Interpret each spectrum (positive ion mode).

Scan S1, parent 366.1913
strong (>30%): 366.1926 [C19H28NO6+ precursor] 320.1859 [C18H26NO4+ (CH2O2 lost)] 242.1025 [C11H16NO5+] 234.1126 [C13H16NO3+] 156.0291 [C6H6NO4+] 138.0914 [C8H12NO+] 138.0187 [C6H4NO3+] 123.0807 [C8H11O+]
medium (5-30%): 348.1808 [C19H26NO5+ (H2O lost)] 330.1701 [C19H24NO4+ (2 H2O lost)] 270.0974 [C12H16NO6+ (C7H12 lost)] 256.1230 252.0866 [C12H14NO5+] 224.0909 198.1121 [C10H16NO3+] 154.0502 [C7H8NO3+] 112.0400 [C5H6NO2+] 95.0860 [C7H11+] 81.0708 [C6H9+] 81.0341 [C5H5O+]
weak (<5%): 320.2212 302.1762 288.1086 234.0768 226.1081 [C11H16NO4+] 182.0825 140.0351 [C6H6NO3+] 93.0707 [C7H9+]
Annotation?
Ion C19H28NO6+, likely [M+H]+ of C19H27NO6; structure open. Confidence 0.98. It comes off at 10.1 min.
Candidates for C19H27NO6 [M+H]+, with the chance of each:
- 0.45 Harzianic acid, CCCC=CC=CC(O)=C1C(=O)C(CC(O)(C(=O)O)C(C)C)N(C)C1=O
- 0.55 not listed

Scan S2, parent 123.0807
strong (>30%): 123.0807 [C8H11O+ precursor] 88.0237 79.0185 [C5H3O+ (C3H8 lost)]
medium (5-30%): 81.0704 [C6H9+ (C2H2O lost)] 70.0133
weak (<5%): 95.0860
What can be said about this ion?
Ion C8H11O+, likely [M+H]+ of C8H10O; structure open. Confidence 0.97. It comes off at 10.1 min.

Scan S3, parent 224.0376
strong (>30%): 224.0377 [C10H10NO3S+ precursor] 178.0322 [C9H8NOS+ (CH2O2 lost)] 120.0447 [C7H6NO+]
medium (5-30%): 200.9725 177.9566 159.9693 155.9748 141.9587 [C4NO3S+ (C6H10 lost)] 131.9745 [C3H2NO3S+ (C7H8 lost)] 113.9640 [C3NO2S+] 105.0010 [C3H5O2S+] 86.9905 [C3H3OS+]
weak (<5%): 174.9938 156.9830 150.0370 132.9587 114.9482
Annotation?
Best structure, with high confidence: Dihydroaeruginoic acid, O=C(O)C1CSC(c2ccccc2O)=N1 (C10H9NO3S, [M+H]+). Likely class: Carboxylic acids and derivatives. Confidence 0.93. It comes off at 10.1 min.
Candidates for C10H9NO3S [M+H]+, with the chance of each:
- 0.93 Dihydroaeruginoic acid, O=C(O)C1CSC(c2ccccc2O)=N1
- 0.07 not listed

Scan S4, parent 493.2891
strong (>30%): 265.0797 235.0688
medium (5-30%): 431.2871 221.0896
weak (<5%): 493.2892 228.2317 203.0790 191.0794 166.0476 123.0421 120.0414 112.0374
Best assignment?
Unknown. It comes off at 10.2 min.

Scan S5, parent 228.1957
strong (>30%): 228.1959 [C13H26NO2+ precursor] 186.1853 [C11H24NO+ (C2H2O lost)] 182.1541 [C11H20NO+ (C2H6O lost)] 97.1017 [C7H13+] 83.0861 [C6H11+]
medium (5-30%): 165.1274 [C11H17O+ (C2H9NO lost)] 151.1476 [C11H19+ (C2H7NO2 lost)] 140.1070 [C8H14NO+ (C5H12O lost)] 126.0915 [C7H12NO+] 112.0760 [C6H10NO+] 109.1018 [C8H13+] 102.0191 95.0860 [C7H11+] 90.0191 81.0705 [C6H9+]
weak (<5%): 175.1481 [C13H19+ (2 H2O + NH3 lost)] 163.9399 147.1170 123.1170 119.0859 114.0552 107.0857 100.0761 97.0652 93.0703 85.0652 84.0813 71.0861
Identity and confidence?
Ion C13H26NO2+, likely [M+H]+ of C13H25NO2; structure open. Confidence 0.84. It comes off at 10.3 min.

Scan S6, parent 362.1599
strong (>30%): 248.1282 [C14H18NO3+] 170.0448 [C7H8NO4+]
medium (5-30%): 346.2021 346.1631 328.1544 250.0704 230.1182 [C14H16NO2+] 222.0759 [C11H12NO4+] 218.1176 [C13H16NO2+] 204.0662 [C11H10NO3+] 180.0661 [C9H10NO3+] 152.0340 [C7H6NO3+] 138.0553 [C7H8NO2+] 126.0552 [C6H8NO2+] 108.0814 [C7H10N+] 81.0708 [C6H9+]
weak (<5%): 306.0469 248.1538 220.1252 219.1210 178.0866 164.0710 [C9H10NO2+] 138.0916 137.0974 95.0864 93.0709 91.0548 79.0553
Identity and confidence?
Ion formula C19H24NO6+; adduct and structure open. Confidence 0.93. It comes off at 10.4 min.

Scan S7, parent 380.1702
strong (>30%): 380.1703 [C19H26NO7+ precursor] 362.1599 [C19H24NO6+ (H2O lost)] 218.1176 [C13H16NO2+] 166.0476 135.0806 [C9H11O+] 93.0704 [C7H9+]
medium (5-30%): 334.1648 [C18H24NO5+ (CH2O2 lost)] 288.1601 [C17H22NO3+ (C2H4O4 lost)] 282.0973 [C13H16NO6+ (C6H10O lost)] 272.1642 [C17H22NO2+] 236.1280 [C13H18NO3+] 202.1072 [C9H16NO4+] 200.0913 [C9H14NO4+] 179.0703 [C10H11O3+] 166.0860 [C9H12NO2+] 161.0597 [C10H9O2+] 154.0858 [C8H12NO2+] 138.0550 [C7H8NO2+] 133.0650 [C9H9O+] 110.0968 [C7H12N+] 107.0858 [C8H11+] 107.0496 [C7H7O+] 105.0702 [C8H9+] 95.0496 [C6H7O+] 91.0547 [C7H7+] 88.0399 [C3H6NO2+] 81.0704 [C6H9+] 79.0549 [C6H7+]
Identity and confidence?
Ion C19H26NO7+, likely [M+H]+ of C19H25NO7; structure open. Confidence 0.78. It comes off at 10.4 min.

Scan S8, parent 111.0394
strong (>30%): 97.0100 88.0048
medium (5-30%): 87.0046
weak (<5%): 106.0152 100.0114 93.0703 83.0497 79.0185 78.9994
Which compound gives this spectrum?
Unassigned. It comes off at 10.4 min.

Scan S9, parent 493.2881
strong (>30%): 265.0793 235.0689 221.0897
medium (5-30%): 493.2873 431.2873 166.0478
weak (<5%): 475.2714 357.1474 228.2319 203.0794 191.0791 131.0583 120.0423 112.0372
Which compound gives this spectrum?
Unknown. It comes off at 10.4 min.

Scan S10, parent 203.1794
strong (>30%): 203.1796 [C15H23+ precursor] 147.1170 [C11H15+ (C4H8 lost)] 133.1013 [C10H13+ (C5H10 lost)] 119.0859 [C9H11+ (C6H12 lost)] 95.0861 [C7H11+]
medium (5-30%): 175.1481 [C13H19+ (C2H4 lost)] 161.1325 [C12H17+ (C3H6 lost)] 123.1171 [C9H15+ (C6H8 lost)] 121.1014 [C9H13+ (C6H10 lost)] 111.9688 109.1016 [C8H13+ (C7H10 lost)] 107.0860 [C8H11+ (C7H12 lost)] 105.0702 [C8H9+ (C7H14 lost)] 93.0705 [C7H9+] 81.0705 [C6H9+]
weak (<5%): 185.1330 161.0963 160.1246 159.1167 [C12H15+ (C3H8 lost)] 145.1009 [C11H13+ (C4H10 lost)] 144.0807 135.1168 [C10H15+ (C5H8 lost)] 129.9790 97.1017 91.0548 [C7H7+] 86.0970 83.0861 [C6H11+] 79.0549 [C6H7+]
Identity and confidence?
Ion formula C15H23+; adduct and structure open. Confidence 1.00. It comes off at 10.5 min.

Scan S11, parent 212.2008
strong (>30%): 212.2008 [C13H26NO+ precursor] 170.1904 [C11H24N+ (C2H2O lost)] 170.1541 [C10H20NO+ (C3H6 lost)] 97.1017 [C7H13+] 83.0861 [C6H11+]
medium (5-30%): 167.1430 [C11H19O+ (C2H7N lost)] 149.1325 [C11H17+ (C2H9NO lost)] 135.1167 [C10H15+ (C3H11NO lost)] 111.1171 [C8H15+] 109.1013 [C8H13+] 95.0860 [C7H11+] 91.0547 [C7H7+] 88.9530 87.1002 86.0971 [C5H12N+] 81.0706 [C6H9+] 72.0450 [C3H6NO+] 71.0862 [C5H11+] 70.0658 [C4H8N+]
weak (<5%): 184.1531 152.1435 [C10H18N+ (C3H8O lost)] 128.1070 107.0856 [C8H11+] 99.0637 98.0603 [C5H8NO+] 96.0891 93.0705 71.0690
What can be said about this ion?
Ion C13H26NO+, likely [M+H]+ of C13H25NO; structure open. Confidence 0.81. It comes off at 10.5 min.
Candidates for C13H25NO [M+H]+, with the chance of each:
- 0.15 N-undec-10-enylacetamide, C=CCCCCCCCCCNC(C)=O
- 0.85 not listed

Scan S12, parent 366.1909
strong (>30%): 366.1911 [C19H28NO6+ precursor] 320.1860 [C18H26NO4+ (CH2O2 lost)] 242.1023 [C11H16NO5+] 234.1125 [C13H16NO3+] 156.0292 [C6H6NO4+] 138.0915 [C8H12NO+] 138.0186 [C6H4NO3+] 123.0806 [C8H11O+]
medium (5-30%): 348.1812 [C19H26NO5+ (H2O lost)] 348.1432 330.1700 [C19H24NO4+ (2 H2O lost)] 288.1072 270.0969 [C12H16NO6+ (C7H12 lost)] 256.1222 252.0870 [C12H14NO5+] 226.1076 [C11H16NO4+] 224.0916 [C11H14NO4+] 198.1124 [C10H16NO3+] 154.0501 [C7H8NO3+] 140.0343 [C6H6NO3+] 124.0395 [C6H6NO2+] 97.1017 [C7H13+] 95.0860 [C7H11+] 93.0704 [C7H9+] 81.0341 [C5H5O+]
weak (<5%): 182.0816 [C9H12NO3+] 112.0398 [C5H6NO2+] 81.0704 [C6H9+]
Identity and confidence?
Ion C19H28NO6+, likely [M+H]+ of C19H27NO6; structure open. Confidence 0.97. It comes off at 10.5 min.
Candidates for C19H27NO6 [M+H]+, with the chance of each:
- 0.45 Harzianic acid, CCCC=CC=CC(O)=C1C(=O)C(CC(O)(C(=O)O)C(C)C)N(C)C1=O
- 0.55 not listed

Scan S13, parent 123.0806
strong (>30%): 88.0237 79.0185 [C5H3O+ (C3H8 lost)]
medium (5-30%): 123.0807 [C8H11O+ precursor] 70.0133
weak (<5%): 81.0704
Annotation?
Ion C8H11O+, likely [M+H]+ of C8H10O; structure open. Confidence 0.96. It comes off at 10.5 min.

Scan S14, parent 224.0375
strong (>30%): 224.0376 [C10H10NO3S+ precursor] 178.0321 [C9H8NOS+ (CH2O2 lost)] 120.0446 [C7H6NO+]
medium (5-30%): 200.9724 159.9692 155.9746 131.9743 [C3H2NO3S+ (C7H8 lost)] 113.9639 [C3NO2S+] 86.9905 [C3H3OS+]
weak (<5%): 177.9564 150.0370 141.9588 [C4NO3S+ (C6H10 lost)] 132.9586 105.0011 [C3H5O2S+]
Annotation?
Best structure, with high confidence: Dihydroaeruginoic acid, O=C(O)C1CSC(c2ccccc2O)=N1 (C10H9NO3S, [M+H]+). Likely class: Carboxylic acids and derivatives. Confidence 0.93. It comes off at 10.5 min.
Candidates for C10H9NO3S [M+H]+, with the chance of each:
- 0.93 Dihydroaeruginoic acid, O=C(O)C1CSC(c2ccccc2O)=N1
- 0.07 not listed

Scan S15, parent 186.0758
strong (>30%): 144.0657 [C6H10NO3+ (C2H2O lost)] 126.0551 [C6H8NO2+ (C2H4O2 lost)] 84.0450 [C4H6NO+]
medium (5-30%): 186.0770 [C8H12NO4+ precursor] 168.0658 [C8H10NO3+ (H2O lost)] 144.1383 140.1070 138.0550 [C7H8NO2+ (CH4O2 lost)] 124.0396 [C6H6NO2+ (C2H6O2 lost)] 114.0554 [C5H8NO2+ (C3H4O2 lost)] 109.1014 98.0606 [C5H8NO+ (C3H4O3 lost)] 96.0449 [C5H6NO+ (C3H6O3 lost)] 85.0290 [C4H5O2+]
weak (<5%): 175.0502 168.0786 140.0704 [C7H10NO2+ (CH2O2 lost)] 135.0089 127.0396 120.9652 117.9604 112.0753 97.1015 97.0292 84.9600 84.0814 80.0502 70.0659 [C4H8N+]
What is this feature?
Ion formula C8H12NO4+; adduct and structure open. Confidence 1.00. It comes off at 10.6 min.

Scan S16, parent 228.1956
strong (>30%): 228.1960 [C13H26NO2+ precursor] 186.1853 [C11H24NO+ (C2H2O lost)] 182.1540 [C11H20NO+ (C2H6O lost)] 97.1017 [C7H13+] 95.0860 [C7H11+] 83.0861 [C6H11+]
medium (5-30%): 193.1591 [C13H21O+ (H2O + NH3 lost)] 175.1481 [C13H19+ (2 H2O + NH3 lost)] 151.1482 [C11H19+ (C2H7NO2 lost)] 147.1172 [C11H15+ (C2H11NO2 lost)] 126.0914 [C7H12NO+] 119.0856 [C9H11+] 112.0763 [C6H10NO+] 109.1015 [C8H13+] 102.0191 90.0191 81.0705 [C6H9+]
weak (<5%): 210.1855 165.1274 [C11H17O+ (C2H9NO lost)] 140.1073 [C8H14NO+ (C5H12O lost)] 133.1014 [C10H13+ (C3H13NO2 lost)] 123.1174 [C9H15+] 111.0808 107.0861 98.0606 97.0652 93.0705 84.0814
Annotation?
Ion formula C13H26NO2+; adduct and structure open. Confidence 1.00. It comes off at 10.7 min.

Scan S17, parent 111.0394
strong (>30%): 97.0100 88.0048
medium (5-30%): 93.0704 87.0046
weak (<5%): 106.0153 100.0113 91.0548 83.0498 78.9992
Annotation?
No annotation. It comes off at 10.8 min.

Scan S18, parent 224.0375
strong (>30%): 224.0376 [C10H10NO3S+ precursor] 178.0322 [C9H8NOS+ (CH2O2 lost)] 120.0447 [C7H6NO+]
medium (5-30%): 155.9748 113.9641 105.0009 [C3H5O2S+] 86.9905 [C3H3OS+]
weak (<5%): 200.9726 177.9564 159.9693 150.0372 141.9589 132.9589 131.9745
What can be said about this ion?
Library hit: Dihydroaeruginoic acid; C10H9NO3S; [M+H]+; O=C(O)C1CSC(c2ccccc2O)=N1. Belongs to Organic acids and derivatives / Carboxylic acids and derivatives. It comes off at 10.9 min.

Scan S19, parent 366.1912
strong (>30%): 366.1923 [C19H28NO6+ precursor] 320.1860 [C18H26NO4+ (CH2O2 lost)] 242.1022 [C11H16NO5+] 234.1125 [C13H16NO3+] 156.0292 [C6H6NO4+] 138.0914 [C8H12NO+] 138.0186 [C6H4NO3+] 123.0807 [C8H11O+]
medium (5-30%): 348.1813 [C19H26NO5+ (H2O lost)] 270.0970 [C12H16NO6+ (C7H12 lost)] 252.0867 [C12H14NO5+] 226.1074 [C11H16NO4+] 224.0922 [C11H14NO4+] 198.1122 [C10H16NO3+] 154.0501 [C7H8NO3+] 140.0344 [C6H6NO3+] 112.0397 [C5H6NO2+] 95.0860 [C7H11+] 93.0704 [C7H9+] 81.0705 [C6H9+] 81.0340 [C5H5O+]
weak (<5%): 330.1708 [C19H24NO4+ (2 H2O lost)] 288.1082 244.1165 234.0758 [C12H12NO4+] 216.1022 182.0812 [C9H12NO3+] 105.0703
What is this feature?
Ion C19H28NO6+, likely [M+H]+ of C19H27NO6; structure open. Confidence 0.98. It comes off at 11.0 min.
Candidates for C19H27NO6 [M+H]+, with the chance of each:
- 0.45 Harzianic acid, CCCC=CC=CC(O)=C1C(=O)C(CC(O)(C(=O)O)C(C)C)N(C)C1=O
- 0.55 not listed

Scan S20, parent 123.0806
strong (>30%): 88.0237 79.0185 [C5H3O+ (C3H8 lost)]
medium (5-30%): 123.0807 [C8H11O+ precursor] 70.0133
weak (<5%): 95.0861 81.0705
Best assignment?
Ion C8H11O+, likely [M+H]+ of C8H10O; structure open. Confidence 0.96. It comes off at 11.0 min.

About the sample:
Acquired on: Q Exactive
Run type: medium control
Extract: methanol
Data set: Comparative genomics metabolomics analysis of Streptomyces species
Repository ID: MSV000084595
